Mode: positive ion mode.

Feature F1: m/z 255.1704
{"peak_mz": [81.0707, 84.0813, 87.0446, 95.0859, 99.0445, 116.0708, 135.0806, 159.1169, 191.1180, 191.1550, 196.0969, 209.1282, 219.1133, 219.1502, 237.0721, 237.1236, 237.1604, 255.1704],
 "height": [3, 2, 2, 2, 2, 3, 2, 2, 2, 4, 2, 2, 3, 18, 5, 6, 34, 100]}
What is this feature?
Ion formula probably C13H23N2O3+. Observed at 24 s.
Peak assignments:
255.1704 = precursor
237.1604 = C13H21N2O2+ (loss of H2O)
219.1502 = C13H19N2O+ (loss of 2 H2O)
209.1282 = C11H17N2O2+ (loss of C2H6O)
196.0969 = C10H14NO3+ (loss of C3H9N)
191.1550 = C12H19N2+ (loss of CH2O2 + H2O)
191.1180 = C11H15N2O+ (loss of C2H8O2)
159.1169 = C12H15+ (loss of CH8N2O3)
135.0806 = C9H11O+
116.0708 = C5H10NO2+
99.0445 = C5H7O2+
95.0859 = C7H11+
87.0446 = C4H7O2+
84.0813 = C5H10N+
81.0707 = C6H9+

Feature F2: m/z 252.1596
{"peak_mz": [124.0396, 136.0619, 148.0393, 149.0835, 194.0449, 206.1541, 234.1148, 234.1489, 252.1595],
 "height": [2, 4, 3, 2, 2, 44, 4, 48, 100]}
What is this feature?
Likely formula C14H21NO3 ([M+H]+, ion C14H22NO3+). Observed at 26 s.
Structure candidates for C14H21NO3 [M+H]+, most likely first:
0.10 CC(C)CC(NCCc1ccc(O)cc1)C(=O)O
0.06 8-(5-hydroxy-6-methyl-2-pyridinyl)octanoic acid, Cc1nc(CCCCCCCC(=O)O)ccc1O
0.05 2-[(2-hydroxy-2-phenylethyl)amino]-4-methylpentanoic acid, CC(C)CC(NCC(O)c1ccccc1)C(=O)O
0.79 other
Peak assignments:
252.1595 = precursor
234.1489 = C14H20NO2+ (loss of H2O)
206.1541 = C13H20NO+ (loss of CH2O2)
124.0396 = C6H6NO2+

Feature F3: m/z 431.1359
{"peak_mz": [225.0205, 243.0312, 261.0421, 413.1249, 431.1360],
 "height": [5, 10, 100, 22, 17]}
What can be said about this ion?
No annotation. Observed at 211 s.

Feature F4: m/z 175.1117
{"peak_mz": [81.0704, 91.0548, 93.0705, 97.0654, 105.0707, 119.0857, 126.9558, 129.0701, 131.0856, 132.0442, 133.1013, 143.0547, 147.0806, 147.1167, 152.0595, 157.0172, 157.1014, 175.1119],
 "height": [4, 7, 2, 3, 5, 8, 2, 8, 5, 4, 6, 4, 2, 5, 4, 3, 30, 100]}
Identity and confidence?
The ion is C12H15O+. Possibly formed in the source. Observed at 220 s.
Peak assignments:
175.1119 = precursor
157.1014 = C12H13+ (loss of H2O)
147.0806 = C10H11O+ (loss of C2H4)
131.0856 = C10H11+ (loss of C2H4O)
129.0701 = C10H9+ (loss of C2H6O)
119.0857 = C9H11+ (loss of C3H4O)
105.0707 = C8H9+ (loss of C4H6O)
97.0654 = C6H9O+ (loss of C6H6)
93.0705 = C7H9+ (loss of C5H6O)
91.0548 = C7H7+ (loss of C5H8O)
81.0704 = C6H9+ (loss of C6H6O)

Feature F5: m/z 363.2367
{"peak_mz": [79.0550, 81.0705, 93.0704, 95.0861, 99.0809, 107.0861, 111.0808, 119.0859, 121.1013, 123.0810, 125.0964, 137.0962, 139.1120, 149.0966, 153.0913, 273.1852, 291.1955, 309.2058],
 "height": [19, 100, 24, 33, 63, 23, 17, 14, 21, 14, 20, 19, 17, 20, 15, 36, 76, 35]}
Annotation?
Likely formula C18H34O7 ([M+H]+, ion C18H35O7+). Observed at 223 s.
Peak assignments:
291.1955 = C18H27O3+ (loss of H8O4)
273.1852 = C18H25O2+ (loss of H10O5)
153.0913 = C9H13O2+
149.0966 = C10H13O+
139.1120 = C9H15O+
137.0962 = C9H13O+
125.0964 = C8H13O+
123.0810 = C8H11O+
119.0859 = C9H11+
111.0808 = C7H11O+
107.0861 = C8H11+
99.0809 = C6H11O+
95.0861 = C7H11+
93.0704 = C7H9+
81.0705 = C6H9+
79.0550 = C6H7+

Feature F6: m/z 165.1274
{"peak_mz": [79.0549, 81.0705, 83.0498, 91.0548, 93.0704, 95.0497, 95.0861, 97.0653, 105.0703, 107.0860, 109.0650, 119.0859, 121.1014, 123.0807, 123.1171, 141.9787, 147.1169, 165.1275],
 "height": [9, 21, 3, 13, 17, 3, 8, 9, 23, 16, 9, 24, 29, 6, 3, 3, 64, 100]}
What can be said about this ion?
The ion is C11H17O+. Likely class: Organooxygen compounds. Possibly formed in the source. Observed at 228 s.
Peak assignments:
165.1275 = precursor
123.1171 = C9H15+ (loss of C2H2O)
123.0807 = C8H11O+ (loss of C3H6)
119.0859 = C9H11+ (loss of C2H6O)
109.0650 = C7H9O+ (loss of C4H8)
107.0860 = C8H11+ (loss of C3H6O)
105.0703 = C8H9+ (loss of C3H8O)
97.0653 = C6H9O+ (loss of C5H8)
95.0861 = C7H11+ (loss of C4H6O)
95.0497 = C6H7O+ (loss of C5H10)
93.0704 = C7H9+ (loss of C4H8O)
91.0548 = C7H7+ (loss of C4H10O)
83.0498 = C5H7O+ (loss of C6H10)
81.0705 = C6H9+ (loss of C5H8O)
79.0549 = C6H7+ (loss of C5H10O)

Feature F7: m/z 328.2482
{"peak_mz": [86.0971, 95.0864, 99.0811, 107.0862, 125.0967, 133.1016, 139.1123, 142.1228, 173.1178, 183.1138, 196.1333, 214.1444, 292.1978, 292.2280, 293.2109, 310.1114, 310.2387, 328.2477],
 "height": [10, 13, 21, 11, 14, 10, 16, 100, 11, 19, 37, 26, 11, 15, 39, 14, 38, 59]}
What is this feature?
The ion is C18H34NO4+. Observed at 231 s.
Peak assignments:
328.2477 = precursor
310.2387 = C18H32NO3+ (loss of H2O)
292.2280 = C18H30NO2+ (loss of 2 H2O)
214.1444 = C11H20NO3+
196.1333 = C11H18NO2+
173.1178 = C9H17O3+
142.1228 = C8H16NO+
139.1123 = C9H15O+
125.0967 = C8H13O+
107.0862 = C8H11+
99.0811 = C6H11O+
95.0864 = C7H11+
86.0971 = C5H12N+

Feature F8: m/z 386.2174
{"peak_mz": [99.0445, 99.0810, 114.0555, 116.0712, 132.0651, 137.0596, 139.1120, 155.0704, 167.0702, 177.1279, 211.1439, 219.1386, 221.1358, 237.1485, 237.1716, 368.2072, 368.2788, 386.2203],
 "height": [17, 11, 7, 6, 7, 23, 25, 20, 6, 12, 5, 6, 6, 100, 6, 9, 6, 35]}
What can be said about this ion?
The ion is C19H32NO7+. Observed at 232 s.
Peak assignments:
386.2203 = precursor
368.2072 = C19H30NO6+ (loss of H2O)
237.1485 = C14H21O3+
219.1386 = C14H19O2+
177.1279 = C12H17O+
167.0702 = C9H11O3+
155.0704 = C8H11O3+
139.1120 = C9H15O+
137.0596 = C8H9O2+
132.0651 = C5H10NO3+
116.0712 = C5H10NO2+
114.0555 = C5H8NO2+
99.0810 = C6H11O+
99.0445 = C5H7O2+

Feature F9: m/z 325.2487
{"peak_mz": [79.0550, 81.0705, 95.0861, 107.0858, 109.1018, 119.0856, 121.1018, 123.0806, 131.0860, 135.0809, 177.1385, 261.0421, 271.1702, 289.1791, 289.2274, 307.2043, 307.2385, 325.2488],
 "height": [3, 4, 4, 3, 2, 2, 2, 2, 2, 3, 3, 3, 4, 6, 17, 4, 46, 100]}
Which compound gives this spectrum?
The ion is C18H33N2O3+. Observed at 234 s.
Peak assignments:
325.2488 = precursor
307.2385 = C18H31N2O2+ (loss of H2O)
289.2274 = C18H29N2O+ (loss of 2 H2O)
177.1385 = C11H17N2+
135.0809 = C9H11O+
131.0860 = C10H11+
123.0806 = C8H11O+
119.0856 = C9H11+
109.1018 = C8H13+
107.0858 = C8H11+
95.0861 = C7H11+
81.0705 = C6H9+
79.0550 = C6H7+

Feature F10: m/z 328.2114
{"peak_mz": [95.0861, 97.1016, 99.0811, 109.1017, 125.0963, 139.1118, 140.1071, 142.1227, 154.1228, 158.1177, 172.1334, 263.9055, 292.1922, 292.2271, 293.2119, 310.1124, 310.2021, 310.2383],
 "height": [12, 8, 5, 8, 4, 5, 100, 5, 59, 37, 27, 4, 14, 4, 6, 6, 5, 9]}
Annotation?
The ion is C17H30NO5+. Observed at 242 s.
Peak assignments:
310.2021 = C17H28NO4+ (loss of H2O)
292.1922 = C17H26NO3+ (loss of 2 H2O)
172.1334 = C9H18NO2+
158.1177 = C8H16NO2+
154.1228 = C9H16NO+
142.1227 = C8H16NO+
140.1071 = C8H14NO+
139.1118 = C9H15O+
125.0963 = C8H13O+
109.1017 = C8H13+
99.0811 = C6H11O+
97.1016 = C7H13+
95.0861 = C7H11+

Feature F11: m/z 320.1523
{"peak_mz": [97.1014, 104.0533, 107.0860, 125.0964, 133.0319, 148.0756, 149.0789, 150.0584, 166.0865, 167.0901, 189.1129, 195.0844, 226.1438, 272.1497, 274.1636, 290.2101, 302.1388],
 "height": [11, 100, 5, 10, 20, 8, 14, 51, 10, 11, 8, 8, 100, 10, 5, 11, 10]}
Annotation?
Likely formula C14H25NO5S ([M+H]+, ion C14H26NO5S+). Likely class: Carboxylic acids and derivatives. Observed at 244 s.
Structure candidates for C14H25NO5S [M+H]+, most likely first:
0.22 CSCCC(NC(=O)CCCCCCCC(=O)O)C(=O)O (in silico)
0.78 other
Peak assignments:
272.1497 = C13H22NO5+ (loss of CH4S)
226.1438 = C12H20NO3+ (loss of C2H6O2S)
195.0844 = C11H15OS+
189.1129 = C9H17O4+
167.0901 = C10H15S+
166.0865 = C9H12NO2+
150.0584 = C5H12NO2S+
148.0756 = C9H10NO+
133.0319 = C5H9O2S+
125.0964 = C8H13O+
107.0860 = C8H11+
104.0533 = C4H10NS+
97.1014 = C7H13+

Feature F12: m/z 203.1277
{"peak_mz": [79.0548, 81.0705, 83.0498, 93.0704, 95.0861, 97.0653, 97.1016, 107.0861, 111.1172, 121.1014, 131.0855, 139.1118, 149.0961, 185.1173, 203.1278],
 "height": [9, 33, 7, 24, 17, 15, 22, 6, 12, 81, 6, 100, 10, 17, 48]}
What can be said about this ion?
Level 3: C10H18O4 | [M+H]+ | Sebacic acid or isomer | C(CCCCCCC(=O)O)CC(=O)O. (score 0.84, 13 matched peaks). Observed at 246 s.
Peak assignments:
203.1278 = precursor
149.0961 = C10H13O+ (loss of 3 H2O)
139.1118 = C9H15O+ (loss of CH2O2 + H2O)
131.0855 = C10H11+ (loss of H8O4)
111.1172 = C8H15+ (loss of C2H4O4)
107.0861 = C8H11+ (loss of C2H8O4)
97.1016 = C7H13+
97.0653 = C6H9O+
95.0861 = C7H11+
93.0704 = C7H9+
83.0498 = C5H7O+
81.0705 = C6H9+
79.0548 = C6H7+

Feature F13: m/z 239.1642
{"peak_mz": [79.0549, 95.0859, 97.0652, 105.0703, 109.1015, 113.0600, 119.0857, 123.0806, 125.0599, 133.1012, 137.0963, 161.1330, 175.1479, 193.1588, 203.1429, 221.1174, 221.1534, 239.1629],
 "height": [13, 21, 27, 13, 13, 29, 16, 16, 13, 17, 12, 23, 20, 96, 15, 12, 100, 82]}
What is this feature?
Level 3: C14H22O3 | [M+H]+ | 3,4-Dimethyl-5-pentyl-2-furanpropanoic acid or isomer | CCCCCc1oc(CCC(=O)O)c(C)c1C. Belongs to Lipids and lipid-like molecules > Fatty Acyls. Observed at 249 s.
Peak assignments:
239.1629 = precursor
221.1534 = C14H21O2+ (loss of H2O)
203.1429 = C14H19O+ (loss of 2 H2O)
193.1588 = C13H21O+ (loss of CH2O2)
175.1479 = C13H19+ (loss of CH2O2 + H2O)
137.0963 = C9H13O+
123.0806 = C8H11O+
119.0857 = C9H11+
109.1015 = C8H13+
105.0703 = C8H9+
95.0859 = C7H11+
79.0549 = C6H7+

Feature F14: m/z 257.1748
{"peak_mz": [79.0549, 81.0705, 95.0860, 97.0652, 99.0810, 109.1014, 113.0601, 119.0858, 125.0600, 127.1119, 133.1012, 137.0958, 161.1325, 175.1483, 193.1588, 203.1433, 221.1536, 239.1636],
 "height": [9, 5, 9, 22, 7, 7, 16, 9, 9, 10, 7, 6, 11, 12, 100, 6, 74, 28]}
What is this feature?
The ion is C14H25O4+. Observed at 249 s.
Peak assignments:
221.1536 = C14H21O2+ (loss of 2 H2O)
203.1433 = C14H19O+ (loss of 3 H2O)
193.1588 = C13H21O+ (loss of CH2O2 + H2O)
175.1483 = C13H19+ (loss of CH6O4)
161.1325 = C12H17+ (loss of C2H8O4)
137.0958 = C9H13O+
127.1119 = C8H15O+
125.0600 = C7H9O2+
119.0858 = C9H11+
113.0601 = C6H9O2+
109.1014 = C8H13+
99.0810 = C6H11O+
97.0652 = C6H9O+
95.0860 = C7H11+
81.0705 = C6H9+
79.0549 = C6H7+

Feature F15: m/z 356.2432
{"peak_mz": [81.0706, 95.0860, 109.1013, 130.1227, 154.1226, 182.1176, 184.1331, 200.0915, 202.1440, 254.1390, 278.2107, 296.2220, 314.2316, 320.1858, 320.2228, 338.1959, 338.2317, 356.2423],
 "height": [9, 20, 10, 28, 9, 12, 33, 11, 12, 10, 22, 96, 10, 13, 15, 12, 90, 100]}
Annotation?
The ion is C19H34NO5+. Observed at 252 s.
Peak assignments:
356.2423 = precursor
320.2228 = C19H30NO3+ (loss of 2 H2O)
296.2220 = C17H30NO3+ (loss of C2H4O2)
254.1390 = C13H20NO4+
202.1440 = C10H20NO3+
200.0915 = C9H14NO4+
184.1331 = C10H18NO2+
182.1176 = C10H16NO2+
154.1226 = C9H16NO+
130.1227 = C7H16NO+
109.1013 = C8H13+
95.0860 = C7H11+
81.0706 = C6H9+

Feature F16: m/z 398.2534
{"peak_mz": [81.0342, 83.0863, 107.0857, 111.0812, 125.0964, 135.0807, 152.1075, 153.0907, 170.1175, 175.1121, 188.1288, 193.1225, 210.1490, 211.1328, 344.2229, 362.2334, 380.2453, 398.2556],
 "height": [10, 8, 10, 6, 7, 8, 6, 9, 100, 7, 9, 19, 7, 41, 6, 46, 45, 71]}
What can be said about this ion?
Ion formula probably C21H36NO6+. Observed at 255 s.
Peak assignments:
398.2556 = precursor
380.2453 = C21H34NO5+ (loss of H2O)
362.2334 = C21H32NO4+ (loss of 2 H2O)
344.2229 = C21H30NO3+ (loss of 3 H2O)
211.1328 = C12H19O3+
210.1490 = C12H20NO2+
193.1225 = C12H17O2+
188.1288 = C9H18NO3+
175.1121 = C12H15O+
170.1175 = C9H16NO2+
153.0907 = C9H13O2+
152.1075 = C9H14NO+
135.0807 = C9H11O+
125.0964 = C8H13O+
111.0812 = C7H11O+
107.0857 = C8H11+
83.0863 = C6H11+
81.0342 = C5H5O+

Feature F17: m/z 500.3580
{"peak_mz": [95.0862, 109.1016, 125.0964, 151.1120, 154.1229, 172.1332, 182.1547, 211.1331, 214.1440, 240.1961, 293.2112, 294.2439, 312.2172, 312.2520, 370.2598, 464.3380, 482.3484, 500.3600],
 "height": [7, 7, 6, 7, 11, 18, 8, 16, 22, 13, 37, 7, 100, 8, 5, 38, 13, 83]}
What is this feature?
Ion formula probably C27H50NO7+. Observed at 259 s.
Peak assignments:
500.3600 = precursor
482.3484 = C27H48NO6+ (loss of H2O)
464.3380 = C27H46NO5+ (loss of 2 H2O)
370.2598 = C20H36NO5+
312.2172 = C17H30NO4+
294.2439 = C18H32NO2+
293.2112 = C18H29O3+
240.1961 = C14H26NO2+
214.1440 = C11H20NO3+
211.1331 = C12H19O3+
182.1547 = C11H20NO+
172.1332 = C9H18NO2+
154.1229 = C9H16NO+
151.1120 = C10H15O+
125.0964 = C8H13O+
109.1016 = C8H13+
95.0862 = C7H11+

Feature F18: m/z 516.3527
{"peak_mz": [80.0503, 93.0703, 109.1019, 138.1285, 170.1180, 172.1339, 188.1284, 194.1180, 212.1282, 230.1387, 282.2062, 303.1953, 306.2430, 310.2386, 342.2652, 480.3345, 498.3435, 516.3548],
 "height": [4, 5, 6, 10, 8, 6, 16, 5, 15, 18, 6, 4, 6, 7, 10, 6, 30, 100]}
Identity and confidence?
Ion formula probably C27H50NO8+. Observed at 259 s.
Peak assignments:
516.3548 = precursor
498.3435 = C27H48NO7+ (loss of H2O)
480.3345 = C27H46NO6+ (loss of 2 H2O)
342.2652 = C19H36NO4+
310.2386 = C18H32NO3+
306.2430 = C19H32NO2+
230.1387 = C11H20NO4+
212.1282 = C11H18NO3+
194.1180 = C11H16NO2+
188.1284 = C9H18NO3+
172.1339 = C9H18NO2+
170.1180 = C9H16NO2+
138.1285 = C9H16N+
109.1019 = C8H13+
93.0703 = C7H9+
80.0503 = C5H6N+

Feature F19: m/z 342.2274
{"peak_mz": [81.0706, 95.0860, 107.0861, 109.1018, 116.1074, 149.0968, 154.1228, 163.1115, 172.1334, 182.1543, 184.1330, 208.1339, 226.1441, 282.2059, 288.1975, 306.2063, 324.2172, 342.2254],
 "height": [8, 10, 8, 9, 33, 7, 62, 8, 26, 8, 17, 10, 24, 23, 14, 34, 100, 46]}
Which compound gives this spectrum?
The ion is C18H32NO5+. Observed at 265 s.
Peak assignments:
342.2254 = precursor
324.2172 = C18H30NO4+ (loss of H2O)
288.1975 = C18H26NO2+ (loss of 3 H2O)
226.1441 = C12H20NO3+
208.1339 = C12H18NO2+
184.1330 = C10H18NO2+
182.1543 = C11H20NO+
172.1334 = C9H18NO2+
163.1115 = C11H15O+
154.1228 = C9H16NO+
149.0968 = C10H13O+
116.1074 = C6H14NO+
109.1018 = C8H13+
107.0861 = C8H11+
95.0860 = C7H11+
81.0706 = C6H9+

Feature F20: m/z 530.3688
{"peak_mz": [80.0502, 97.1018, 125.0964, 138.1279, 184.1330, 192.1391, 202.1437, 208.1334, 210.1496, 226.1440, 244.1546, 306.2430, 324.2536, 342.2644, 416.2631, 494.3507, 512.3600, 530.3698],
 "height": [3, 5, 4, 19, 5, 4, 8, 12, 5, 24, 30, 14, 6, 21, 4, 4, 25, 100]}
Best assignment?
Ion formula probably C28H52NO8+. Observed at 266 s.
Peak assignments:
530.3698 = precursor
512.3600 = C28H50NO7+ (loss of H2O)
494.3507 = C28H48NO6+ (loss of 2 H2O)
342.2644 = C19H36NO4+
324.2536 = C19H34NO3+
306.2430 = C19H32NO2+
244.1546 = C12H22NO4+
226.1440 = C12H20NO3+
210.1496 = C12H20NO2+
208.1334 = C12H18NO2+
202.1437 = C10H20NO3+
192.1391 = C12H18NO+
184.1330 = C10H18NO2+
138.1279 = C9H16N+
125.0964 = C8H13O+
97.1018 = C7H13+
80.0502 = C5H6N+

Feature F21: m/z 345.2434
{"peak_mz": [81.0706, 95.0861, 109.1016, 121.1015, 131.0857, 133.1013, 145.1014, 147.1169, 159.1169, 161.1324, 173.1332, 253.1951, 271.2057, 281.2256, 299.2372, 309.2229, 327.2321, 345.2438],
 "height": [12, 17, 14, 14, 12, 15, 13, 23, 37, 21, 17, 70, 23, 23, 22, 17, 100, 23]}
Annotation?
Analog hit: Muricholic acid | CC(CCC(=O)O)C1CCC2C3C(O)C(O)C4CC(O)CCC4(C)C3CCC12C | [M+H-2H2O]+ | delta -28.0313 | -C2H4. 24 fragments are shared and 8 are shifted. Ion formula C22H33O3+. The formula is firmer than the structure. Observed at 270 s.
Peak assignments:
345.2438 = precursor
327.2321 = C22H31O2+ (loss of H2O)
309.2229 = C22H29O+ (loss of 2 H2O)
173.1332 = C13H17+
161.1324 = C12H17+
159.1169 = C12H15+
145.1014 = C11H13+
131.0857 = C10H11+
109.1016 = C8H13+
95.0861 = C7H11+
81.0706 = C6H9+

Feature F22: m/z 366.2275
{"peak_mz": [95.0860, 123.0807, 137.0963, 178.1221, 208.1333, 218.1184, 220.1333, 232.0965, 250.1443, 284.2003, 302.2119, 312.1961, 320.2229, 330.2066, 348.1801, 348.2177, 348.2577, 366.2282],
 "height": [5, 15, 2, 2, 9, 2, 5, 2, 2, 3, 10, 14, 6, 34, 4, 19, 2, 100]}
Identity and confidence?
The ion is C20H32NO5+. Observed at 272 s.
Peak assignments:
366.2282 = precursor
348.2177 = C20H30NO4+ (loss of H2O)
330.2066 = C20H28NO3+ (loss of 2 H2O)
320.2229 = C19H30NO3+ (loss of CH2O2)
312.1961 = C20H26NO2+ (loss of 3 H2O)
302.2119 = C19H28NO2+ (loss of CH2O2 + H2O)
250.1443 = C14H20NO3+
220.1333 = C13H18NO2+
218.1184 = C13H16NO2+
208.1333 = C12H18NO2+
137.0963 = C9H13O+
123.0807 = C8H11O+
95.0860 = C7H11+

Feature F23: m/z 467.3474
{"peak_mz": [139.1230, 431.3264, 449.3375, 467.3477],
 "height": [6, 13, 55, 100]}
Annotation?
Ion formula probably C26H47N2O5+. Observed at 280 s.
Peak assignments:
467.3477 = precursor
449.3375 = C26H45N2O4+ (loss of H2O)
139.1230 = C8H15N2+

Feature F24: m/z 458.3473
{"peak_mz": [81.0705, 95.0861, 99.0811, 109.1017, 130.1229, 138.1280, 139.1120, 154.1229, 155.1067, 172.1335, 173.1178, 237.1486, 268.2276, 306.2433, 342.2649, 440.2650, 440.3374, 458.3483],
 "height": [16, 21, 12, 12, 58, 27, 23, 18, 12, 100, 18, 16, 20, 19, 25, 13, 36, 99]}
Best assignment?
The ion is C25H48NO6+. Observed at 281 s.
Peak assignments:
458.3483 = precursor
440.3374 = C25H46NO5+ (loss of H2O)
342.2649 = C19H36NO4+
268.2276 = C16H30NO2+
237.1486 = C14H21O3+
173.1178 = C9H17O3+
172.1335 = C9H18NO2+
155.1067 = C9H15O2+
154.1229 = C9H16NO+
139.1120 = C9H15O+
138.1280 = C9H16N+
130.1229 = C7H16NO+
109.1017 = C8H13+
99.0811 = C6H11O+
95.0861 = C7H11+
81.0705 = C6H9+

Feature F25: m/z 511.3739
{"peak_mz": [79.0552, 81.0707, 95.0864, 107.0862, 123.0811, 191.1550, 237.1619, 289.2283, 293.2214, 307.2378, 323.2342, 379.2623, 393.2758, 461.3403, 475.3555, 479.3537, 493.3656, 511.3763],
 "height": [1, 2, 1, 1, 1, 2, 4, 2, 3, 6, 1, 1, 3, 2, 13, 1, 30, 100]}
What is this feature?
Level 4: C28H50N2O6 | [M+H]+. Observed at 281 s.
Peak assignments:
511.3763 = precursor
493.3656 = C28H49N2O5+ (loss of H2O)
475.3555 = C28H47N2O4+ (loss of 2 H2O)
461.3403 = C27H45N2O4+ (loss of CH6O2)
393.2758 = C22H37N2O4+
323.2342 = C18H31N2O3+
289.2283 = C18H29N2O+
191.1550 = C12H19N2+
123.0811 = C8H11O+
107.0862 = C8H11+
95.0864 = C7H11+
81.0707 = C6H9+
79.0552 = C6H7+

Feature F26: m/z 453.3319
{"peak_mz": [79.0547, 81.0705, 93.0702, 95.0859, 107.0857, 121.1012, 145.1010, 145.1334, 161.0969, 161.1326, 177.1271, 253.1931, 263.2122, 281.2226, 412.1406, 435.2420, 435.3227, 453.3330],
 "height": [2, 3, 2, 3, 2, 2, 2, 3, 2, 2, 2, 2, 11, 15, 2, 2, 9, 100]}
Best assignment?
Ion formula probably C25H45N2O5+. This ion alone may not settle the call. Observed at 281 s.
Peak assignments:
453.3330 = precursor
435.3227 = C25H43N2O4+ (loss of H2O)
281.2226 = C16H29N2O2+
263.2122 = C16H27N2O+
177.1271 = C12H17O+
161.1326 = C12H17+
161.0969 = C11H13O+
145.1334 = C7H17N2O+
145.1010 = C11H13+
107.0857 = C8H11+
95.0859 = C7H11+
93.0702 = C7H9+
81.0705 = C6H9+
79.0547 = C6H7+

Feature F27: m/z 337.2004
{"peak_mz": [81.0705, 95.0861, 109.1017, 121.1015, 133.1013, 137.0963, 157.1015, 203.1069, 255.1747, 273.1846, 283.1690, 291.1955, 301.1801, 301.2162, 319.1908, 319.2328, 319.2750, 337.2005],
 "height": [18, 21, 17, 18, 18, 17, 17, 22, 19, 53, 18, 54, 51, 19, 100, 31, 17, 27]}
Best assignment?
The ion is C19H29O5+. Observed at 287 s.
Peak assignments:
337.2005 = precursor
319.1908 = C19H27O4+ (loss of H2O)
301.1801 = C19H25O3+ (loss of 2 H2O)
291.1955 = C18H27O3+ (loss of CH2O2)
255.1747 = C18H23O+ (loss of CH6O4)
203.1069 = C13H15O2+
157.1015 = C12H13+
137.0963 = C9H13O+
109.1017 = C8H13+
95.0861 = C7H11+
81.0705 = C6H9+

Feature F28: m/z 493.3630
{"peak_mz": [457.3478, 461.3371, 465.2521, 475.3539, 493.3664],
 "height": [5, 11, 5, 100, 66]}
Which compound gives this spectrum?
Ion formula probably C28H49N2O5+. Observed at 292 s.
Peak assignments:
493.3664 = precursor
475.3539 = C28H47N2O4+ (loss of H2O)

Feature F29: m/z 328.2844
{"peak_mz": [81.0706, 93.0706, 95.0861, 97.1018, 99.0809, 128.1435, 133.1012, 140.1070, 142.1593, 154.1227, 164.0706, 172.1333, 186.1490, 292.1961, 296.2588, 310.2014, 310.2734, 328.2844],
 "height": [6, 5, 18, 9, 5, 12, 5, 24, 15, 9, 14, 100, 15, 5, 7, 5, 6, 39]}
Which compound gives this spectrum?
The ion is C19H38NO3+. Observed at 295 s.
Peak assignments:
328.2844 = precursor
296.2588 = C18H34NO2+ (loss of CH4O)
186.1490 = C10H20NO2+
172.1333 = C9H18NO2+
154.1227 = C9H16NO+
142.1593 = C9H20N+
140.1070 = C8H14NO+
128.1435 = C8H18N+
99.0809 = C6H11O+
97.1018 = C7H13+
95.0861 = C7H11+
93.0706 = C7H9+
81.0706 = C6H9+

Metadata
Organism or sample type: Mus musculus
Mass spectrometer: Q Exactive
Study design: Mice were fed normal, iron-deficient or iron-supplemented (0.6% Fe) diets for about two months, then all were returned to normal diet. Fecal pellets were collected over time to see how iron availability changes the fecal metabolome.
Health: healthy
Material: feces
Treatment: iron-supplemented diet (0.6% Fe)
Time: day 68
Method: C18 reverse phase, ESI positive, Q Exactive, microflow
Extract: methanol-water (4:1)
Project: 09182020 Mouse diet study microflow
Tags: feeding study, iron overload, iron deficiency, metals, iron
Accession: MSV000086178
